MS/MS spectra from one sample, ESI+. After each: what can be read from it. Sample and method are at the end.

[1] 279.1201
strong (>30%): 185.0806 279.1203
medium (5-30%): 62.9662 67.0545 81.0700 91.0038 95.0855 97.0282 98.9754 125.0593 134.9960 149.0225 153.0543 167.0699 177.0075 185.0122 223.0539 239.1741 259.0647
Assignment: The ion is C13H20NaO5+. Another ion of the same compound would help confirm this. Confidence 0.92. RT 2.2 min.
Peak formulas, by exact mass: m/z 67.0545 C5H7+; m/z 81.0700 C6H9+ (C7H11NaO5 lost); m/z 95.0855 C7H11+ (C6H9NaO5 lost); m/z 97.0282 C5H5O2+ (C8H15NaO3 lost); m/z 125.0593 C7H9O2+ (C6H11NaO3 lost); m/z 149.0225 C8H5O3+ (C5H15NaO2 lost); m/z 153.0543 C8H9O3+ (C5H11NaO2 lost); m/z 167.0699 C9H11O3+ (C4H9NaO2 lost); m/z 185.0806 C9H13O4+ (C4H7NaO lost); m/z 279.1203 C13H20NaO5+ (precursor)

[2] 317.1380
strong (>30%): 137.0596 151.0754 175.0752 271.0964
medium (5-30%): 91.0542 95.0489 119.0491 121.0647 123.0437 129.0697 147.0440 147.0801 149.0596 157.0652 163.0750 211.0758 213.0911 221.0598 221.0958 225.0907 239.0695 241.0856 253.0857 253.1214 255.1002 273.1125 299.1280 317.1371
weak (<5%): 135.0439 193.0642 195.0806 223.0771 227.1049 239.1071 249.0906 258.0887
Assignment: The ion is C18H21O5+. Confidence 1.00. RT 2.7 min.
Peak formulas, by exact mass: m/z 91.0542 C7H7+; m/z 95.0489 C6H7O+; m/z 119.0491 C8H7O+ (C10H14O4 lost); m/z 121.0647 C8H9O+ (C10H12O4 lost); m/z 123.0437 C7H7O2+ (C11H14O3 lost); m/z 129.0697 C10H9+ (C8H12O5 lost); m/z 135.0439 C8H7O2+ (C10H14O3 lost); m/z 137.0596 C8H9O2+ (C10H12O3 lost); m/z 147.0440 C9H7O2+ (C9H14O3 lost); m/z 147.0801 C10H11O+ (C8H10O4 lost); m/z 149.0596 C9H9O2+ (C9H12O3 lost); m/z 151.0754 C9H11O2+ (C9H10O3 lost); m/z 157.0652 C11H9O+ (C7H12O4 lost); m/z 163.0750 C10H11O2+ (C8H10O3 lost); m/z 175.0752 C11H11O2+ (C7H10O3 lost); m/z 195.0806 C14H11O+ (C4H10O4 lost); m/z 211.0758 C14H11O2+ (C4H10O3 lost); m/z 213.0911 C14H13O2+ (C4H8O3 lost); m/z 221.0598 C15H9O2+ (C3H12O3 lost); m/z 221.0958 C16H13O+ (C2H8O4 lost); m/z 225.0907 C15H13O2+ (C3H8O3 lost); m/z 239.0695 C15H11O3+ (C3H10O2 lost); m/z 241.0856 C15H13O3+ (C3H8O2 lost); m/z 249.0906 C17H13O2+ (CH8O3 lost); m/z 253.0857 C16H13O3+ (C2H8O2 lost); m/z 253.1214 C17H17O2+ (CH2O2 + H2O lost); m/z 271.0964 C16H15O4+ (C2H6O lost); m/z 273.1125 C16H17O4+ (C2H4O lost); m/z 299.1280 C18H19O4+ (H2O lost); m/z 317.1371 C18H21O5+ (precursor)

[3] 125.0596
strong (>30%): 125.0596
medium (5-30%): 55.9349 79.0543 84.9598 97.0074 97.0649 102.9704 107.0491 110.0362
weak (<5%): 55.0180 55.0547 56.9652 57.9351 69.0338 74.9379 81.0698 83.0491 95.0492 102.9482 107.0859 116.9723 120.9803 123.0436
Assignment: The ion is C7H9O2+. Class: Phenols. Confidence 1.00. RT 1.6 min.
Structure candidates for C7H8O2 [M+H]+, most likely first: 0.34 Guaiacol, COc1ccccc1O; 0.05 4-Methylcatechol, Cc1ccc(O)c(O)c1; 0.04 Methylhydroquinone, Cc1cc(O)ccc1O; 0.04 4-Methoxyphenol, COc1ccc(O)cc1; 0.03 3-methylcatechol, Cc1cccc(O)c1O; 0.50 something else
Peak formulas, by exact mass: m/z 55.0547 C4H7+ (C3H2O2 lost); m/z 69.0338 C4H5O+ (C3H4O lost); m/z 79.0543 C6H7+ (CH2O2 lost); m/z 81.0698 C6H9+ (CO2 lost); m/z 83.0491 C5H7O+ (C2H2O lost); m/z 95.0492 C6H7O+ (CH2O lost); m/z 97.0649 C6H9O+ (CO lost); m/z 107.0491 C7H7O+ (H2O lost); m/z 110.0362 C6H6O2+•; m/z 125.0596 C7H9O2+ (precursor)

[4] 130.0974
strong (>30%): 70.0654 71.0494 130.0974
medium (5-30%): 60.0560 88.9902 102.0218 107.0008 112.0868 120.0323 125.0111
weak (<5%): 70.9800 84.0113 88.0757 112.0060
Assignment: The ion is C5H12N3O+. Confidence 0.99. RT 0.3 min.
Structure candidates, most likely first: 0.15 4-guanidinobutanal, N=C(N)NCCCC=O as [M+H]+; 0.04 1-(diaminomethylidene)pyrrolidin-1-ium-2-ol, NC(N)=[N+]1CCCC1O as [M+H]+; 0.81 something else
Peak formulas, by exact mass: m/z 70.0654 C4H8N+ (CH4N2O lost); m/z 71.0494 C4H7O+ (CH5N3 lost); m/z 88.0757 C4H10NO+ (CH2N2 lost); m/z 112.0868 C5H10N3+ (H2O lost); m/z 130.0974 C5H12N3O+ (precursor)

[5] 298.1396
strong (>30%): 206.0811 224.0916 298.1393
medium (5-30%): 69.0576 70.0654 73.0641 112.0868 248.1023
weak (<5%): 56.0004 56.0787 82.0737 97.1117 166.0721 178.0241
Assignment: The ion is C13H20N3O5+. Confidence 0.98. RT 0.4 min.
Peak formulas, by exact mass: m/z 70.0654 C4H8N+; m/z 73.0641 C4H9O+; m/z 112.0868 C5H10N3+ (C8H10O5 lost); m/z 206.0811 C11H12NO3+ (C2H8N2O2 lost); m/z 224.0916 C11H14NO4+ (C2H6N2O lost); m/z 248.1023 C12H14N3O3+ (CH6O2 lost); m/z 298.1393 C13H20N3O5+ (precursor)

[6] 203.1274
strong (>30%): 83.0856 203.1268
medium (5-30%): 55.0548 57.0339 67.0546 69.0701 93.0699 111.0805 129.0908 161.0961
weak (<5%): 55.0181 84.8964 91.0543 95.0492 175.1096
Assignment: The ion is C10H19O4+. Confidence 1.00. RT 2.1 min.
Structure candidates, most likely first: 0.11 O=C(CCCCCCO)OCC(O)CO as [M+H-H2O]+ (in silico); 0.04 2,3-dihydroxypropyl hept-4-enoate, CCC=CCCC(=O)OCC(O)CO as [M+H]+; 0.85 something else
Peak formulas, by exact mass: m/z 55.0548 C4H7+ (C6H12O4 lost); m/z 57.0339 C3H5O+ (C7H14O3 lost); m/z 67.0546 C5H7+ (C5H12O4 lost); m/z 69.0701 C5H9+ (C5H10O4 lost); m/z 83.0856 C6H11+ (C4H8O4 lost); m/z 93.0699 C7H9+ (C3H10O4 lost); m/z 111.0805 C7H11O+ (C3H8O3 lost); m/z 129.0908 C7H13O2+ (C3H6O2 lost); m/z 203.1268 C10H19O4+ (precursor)

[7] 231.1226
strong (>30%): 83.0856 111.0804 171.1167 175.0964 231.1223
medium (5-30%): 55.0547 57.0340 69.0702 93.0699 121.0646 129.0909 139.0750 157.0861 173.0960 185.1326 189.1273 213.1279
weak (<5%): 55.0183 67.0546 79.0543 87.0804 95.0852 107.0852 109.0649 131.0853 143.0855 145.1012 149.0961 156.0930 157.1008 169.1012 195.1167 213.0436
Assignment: The ion is C11H19O5+. Confidence 0.99. RT 2.7 min.
Structure candidates for C11H18O5 [M+H]+, most likely first: 0.20 8-(oxiran-2-ylmethoxy)-8-oxooctanoic acid, O=C(O)CCCCCCC(=O)OCC1CO1; 0.80 something else
Peak formulas, by exact mass: m/z 55.0547 C4H7+ (C7H12O5 lost); m/z 57.0340 C3H5O+ (C8H14O4 lost); m/z 69.0702 C5H9+ (C6H10O5 lost); m/z 83.0856 C6H11+ (C5H8O5 lost); m/z 93.0699 C7H9+ (C4H10O5 lost); m/z 95.0852 C7H11+ (C4H8O5 lost); m/z 111.0804 C7H11O+ (C4H8O4 lost); m/z 121.0646 C8H9O+ (C3H10O4 lost); m/z 129.0909 C7H13O2+ (C4H6O3 lost); m/z 139.0750 C8H11O2+ (C3H8O3 lost); m/z 157.0861 C8H13O3+ (C3H6O2 lost); m/z 175.0964 C8H15O4+ (C3H4O lost); m/z 231.1223 C11H19O5+ (precursor)

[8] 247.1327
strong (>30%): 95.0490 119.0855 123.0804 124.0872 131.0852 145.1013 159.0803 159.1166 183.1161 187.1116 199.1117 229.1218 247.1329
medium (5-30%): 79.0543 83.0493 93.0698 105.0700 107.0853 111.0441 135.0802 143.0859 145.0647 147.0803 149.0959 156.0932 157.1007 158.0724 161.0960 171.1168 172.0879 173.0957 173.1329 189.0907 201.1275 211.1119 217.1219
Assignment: The ion is C15H19O3+. Confidence 1.00. RT 2.6 min.
Peak formulas, by exact mass: m/z 79.0543 C6H7+ (C9H12O3 lost); m/z 83.0493 C5H7O+ (C10H12O2 lost); m/z 93.0698 C7H9+ (C8H10O3 lost); m/z 95.0490 C6H7O+ (C9H12O2 lost); m/z 105.0700 C8H9+ (C7H10O3 lost); m/z 107.0853 C8H11+ (C7H8O3 lost); m/z 111.0441 C6H7O2+ (C9H12O lost); m/z 119.0855 C9H11+ (C6H8O3 lost); m/z 123.0804 C8H11O+ (C7H8O2 lost); m/z 131.0852 C10H11+ (C5H8O3 lost); m/z 135.0802 C9H11O+ (C6H8O2 lost); m/z 143.0859 C11H11+ (C4H8O3 lost); m/z 145.0647 C10H9O+ (C5H10O2 lost); m/z 145.1013 C11H13+ (C4H6O3 lost); m/z 147.0803 C10H11O+ (C5H8O2 lost); m/z 149.0959 C10H13O+ (C5H6O2 lost); m/z 156.0932 C12H12+•; m/z 157.1007 C12H13+ (C3H6O3 lost); m/z 158.0724 C11H10O+•; m/z 159.0803 C11H11O+ (C4H8O2 lost); m/z 159.1166 C12H15+ (C3H4O3 lost); m/z 161.0960 C11H13O+ (C4H6O2 lost); m/z 171.1168 C13H15+ (C2H4O3 lost); m/z 172.0879 C12H12O+•; m/z 173.0957 C12H13O+ (C3H6O2 lost); m/z 173.1329 C13H17+ (C2H2O3 lost); m/z 183.1161 C14H15+ (CH2O2 + H2O lost); m/z 187.1116 C13H15O+ (C2H4O2 lost); m/z 189.0907 C12H13O2+ (C3H6O lost); m/z 199.1117 C14H15O+ (CH4O2 lost); m/z 201.1275 C14H17O+ (CH2O2 lost); m/z 211.1119 C15H15O+ (2 H2O lost); m/z 217.1219 C14H17O2+ (CH2O lost); m/z 229.1218 C15H17O2+ (H2O lost); m/z 247.1329 C15H19O3+ (precursor)

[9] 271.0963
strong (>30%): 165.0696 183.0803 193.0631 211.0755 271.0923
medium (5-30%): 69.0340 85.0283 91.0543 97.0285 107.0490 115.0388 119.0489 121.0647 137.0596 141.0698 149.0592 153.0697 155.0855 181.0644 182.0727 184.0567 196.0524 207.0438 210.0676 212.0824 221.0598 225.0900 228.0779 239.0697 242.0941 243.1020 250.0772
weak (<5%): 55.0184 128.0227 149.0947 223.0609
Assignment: Unknown. RT 2.7 min.

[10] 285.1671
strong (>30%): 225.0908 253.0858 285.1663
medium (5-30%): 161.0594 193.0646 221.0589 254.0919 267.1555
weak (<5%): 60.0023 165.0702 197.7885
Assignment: Not annotated. RT 1.9 min.

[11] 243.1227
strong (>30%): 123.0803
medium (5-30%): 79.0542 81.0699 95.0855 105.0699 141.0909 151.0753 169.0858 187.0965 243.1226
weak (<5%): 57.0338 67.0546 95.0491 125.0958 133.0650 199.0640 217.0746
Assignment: The ion is C12H19O5+. Confidence 0.99. RT 2.4 min.
Peak formulas, by exact mass: m/z 79.0542 C6H7+ (C6H12O5 lost); m/z 81.0699 C6H9+ (C6H10O5 lost); m/z 95.0855 C7H11+ (C5H8O5 lost); m/z 105.0699 C8H9+ (C4H10O5 lost); m/z 123.0803 C8H11O+ (C4H8O4 lost); m/z 141.0909 C8H13O2+ (C4H6O3 lost); m/z 151.0753 C9H11O2+ (C3H8O3 lost); m/z 169.0858 C9H13O3+ (C3H6O2 lost); m/z 187.0965 C9H15O4+ (C3H4O lost); m/z 243.1226 C12H19O5+ (precursor)

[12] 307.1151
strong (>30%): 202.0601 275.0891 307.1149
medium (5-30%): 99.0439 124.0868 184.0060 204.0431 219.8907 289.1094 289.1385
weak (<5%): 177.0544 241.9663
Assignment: The ion is C14H20NaO6+. Another ion of the same compound would help confirm this. Confidence 0.94. RT 2.5 min.
Peak formulas, by exact mass: m/z 99.0439 C5H7O2+; m/z 177.0544 C10H9O3+ (C4H11NaO3 lost); m/z 202.0601 C10H11NaO3+•; m/z 275.0891 C13H16NaO5+ (CH4O lost); m/z 307.1149 C14H20NaO6+ (precursor)

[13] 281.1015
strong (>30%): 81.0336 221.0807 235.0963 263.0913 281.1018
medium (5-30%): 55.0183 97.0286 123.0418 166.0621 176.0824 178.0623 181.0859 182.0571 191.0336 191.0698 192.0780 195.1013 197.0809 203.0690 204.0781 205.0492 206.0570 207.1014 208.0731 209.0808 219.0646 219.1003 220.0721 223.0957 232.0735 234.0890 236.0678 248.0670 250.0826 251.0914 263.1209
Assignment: The ion is C14H17O6+. Confidence 0.99. RT 2.2 min.
Peak formulas, by exact mass: m/z 55.0183 C3H3O+; m/z 81.0336 C5H5O+; m/z 97.0286 C5H5O2+ (C9H12O4 lost); m/z 181.0859 C10H13O3+ (C4H4O3 lost); m/z 191.0336 C10H7O4+ (C4H10O2 lost); m/z 191.0698 C11H11O3+ (C3H6O3 lost); m/z 192.0780 C11H12O3+•; m/z 195.1013 C11H15O3+ (C3H2O3 lost); m/z 197.0809 C10H13O4+ (C4H4O2 lost); m/z 204.0781 C12H12O3+•; m/z 205.0492 C11H9O4+ (C3H8O2 lost); m/z 206.0570 C11H10O4+•; m/z 207.1014 C12H15O3+ (C2H2O3 lost); m/z 208.0731 C11H12O4+•; m/z 209.0808 C11H13O4+ (C3H4O2 lost); m/z 219.0646 C12H11O4+ (C2H6O2 lost); m/z 220.0721 C12H12O4+•; m/z 221.0807 C12H13O4+ (C2H4O2 lost); m/z 223.0957 C12H15O4+ (C2H2O2 lost); m/z 234.0890 C13H14O4+•; m/z 235.0963 C13H15O4+ (CH2O2 lost); m/z 251.0914 C13H15O5+ (CH2O lost); m/z 263.0913 C14H15O5+ (H2O lost); m/z 281.1018 C14H17O6+ (precursor)

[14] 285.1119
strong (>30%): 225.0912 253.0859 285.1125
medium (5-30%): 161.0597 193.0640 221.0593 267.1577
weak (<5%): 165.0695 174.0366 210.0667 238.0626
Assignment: The ion is C17H17O4+. Confidence 1.00. RT 2.0 min.
Peak formulas, by exact mass: m/z 161.0597 C10H9O2+ (C7H8O2 lost); m/z 165.0695 C13H9+ (C4H8O4 lost); m/z 193.0640 C14H9O+ (C3H8O3 lost); m/z 221.0593 C15H9O2+ (C2H8O2 lost); m/z 225.0912 C15H13O2+ (C2H4O2 lost); m/z 253.0859 C16H13O3+ (CH4O lost); m/z 285.1125 C17H17O4+ (precursor)

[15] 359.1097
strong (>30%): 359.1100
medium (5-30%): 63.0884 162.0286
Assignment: The ion is C17H20NaO7+. Another ion of the same compound would help confirm this. Confidence 0.93. RT 2.6 min.
Peak formulas, by exact mass: m/z 162.0286 C7H7NaO3+•; m/z 359.1100 C17H20NaO7+ (precursor)

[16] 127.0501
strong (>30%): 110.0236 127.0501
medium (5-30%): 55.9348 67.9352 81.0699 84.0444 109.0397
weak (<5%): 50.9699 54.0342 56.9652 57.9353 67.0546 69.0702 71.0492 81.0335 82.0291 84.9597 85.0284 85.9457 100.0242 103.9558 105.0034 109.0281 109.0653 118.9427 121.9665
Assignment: Ion C5H7N2O2+, likely [M+H]+ of C5H6N2O2; structure open. Class: Diazines. Confidence 0.97. RT 0.5 min.
Structure candidates for C5H6N2O2 [M+H]+, most likely first: 0.37 Thymine, Cc1cnc(O)nc1O; 0.04 6-methyl-1H-pyrimidine-2,4-dione, Cc1cc(=O)[nH]c(=O)[nH]1; 0.59 something else
Peak formulas, by exact mass: m/z 54.0342 C3H4N+ (C2H3NO2 lost); m/z 71.0492 C4H7O+ (CN2O lost); m/z 82.0291 C4H4NO+ (CH3NO lost); m/z 84.0444 C4H6NO+ (HNCO lost); m/z 85.0284 C4H5O2+ (CH2N2 lost); m/z 109.0397 C5H5N2O+ (H2O lost); m/z 110.0236 C5H4NO2+ (NH3 lost); m/z 127.0501 C5H7N2O2+ (precursor)

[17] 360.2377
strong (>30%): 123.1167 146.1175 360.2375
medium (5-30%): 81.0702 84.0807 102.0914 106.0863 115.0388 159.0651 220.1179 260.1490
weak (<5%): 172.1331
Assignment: The ion is C18H34NO6+. Confidence 0.99. RT 2.5 min.
Peak formulas, by exact mass: m/z 81.0702 C6H9+; m/z 84.0807 C5H10N+; m/z 102.0914 C5H12NO+; m/z 106.0863 C4H12NO2+; m/z 115.0388 C5H7O3+; m/z 123.1167 C9H15+; m/z 146.1175 C7H16NO2+; m/z 159.0651 C7H11O4+; m/z 172.1331 C9H18NO2+ (C9H16O4 lost); m/z 220.1179 C9H18NO5+ (C9H16O lost); m/z 260.1490 C12H22NO5+ (C6H12O lost); m/z 360.2375 C18H34NO6+ (precursor)

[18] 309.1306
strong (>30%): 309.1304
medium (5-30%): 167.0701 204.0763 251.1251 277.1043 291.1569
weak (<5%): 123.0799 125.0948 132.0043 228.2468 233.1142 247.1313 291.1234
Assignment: Ion C14H22NaO6+, likely [M+Na]+ of C14H22O6; structure open. Confidence 0.91. RT 2.6 min.
Peak formulas, by exact mass: m/z 123.0799 C8H11O+ (C6H11NaO5 lost); m/z 167.0701 C9H11O3+ (C5H11NaO3 lost); m/z 204.0763 C10H13NaO3+•; m/z 233.1142 C12H18NaO3+ (C2H4O3 lost); m/z 251.1251 C12H20NaO4+ (C2H2O2 lost); m/z 277.1043 C13H18NaO5+ (CH4O lost); m/z 309.1304 C14H22NaO6+ (precursor)

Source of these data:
Source given for the study: environmental samples
Mass spectrometer: Q Exactive
Run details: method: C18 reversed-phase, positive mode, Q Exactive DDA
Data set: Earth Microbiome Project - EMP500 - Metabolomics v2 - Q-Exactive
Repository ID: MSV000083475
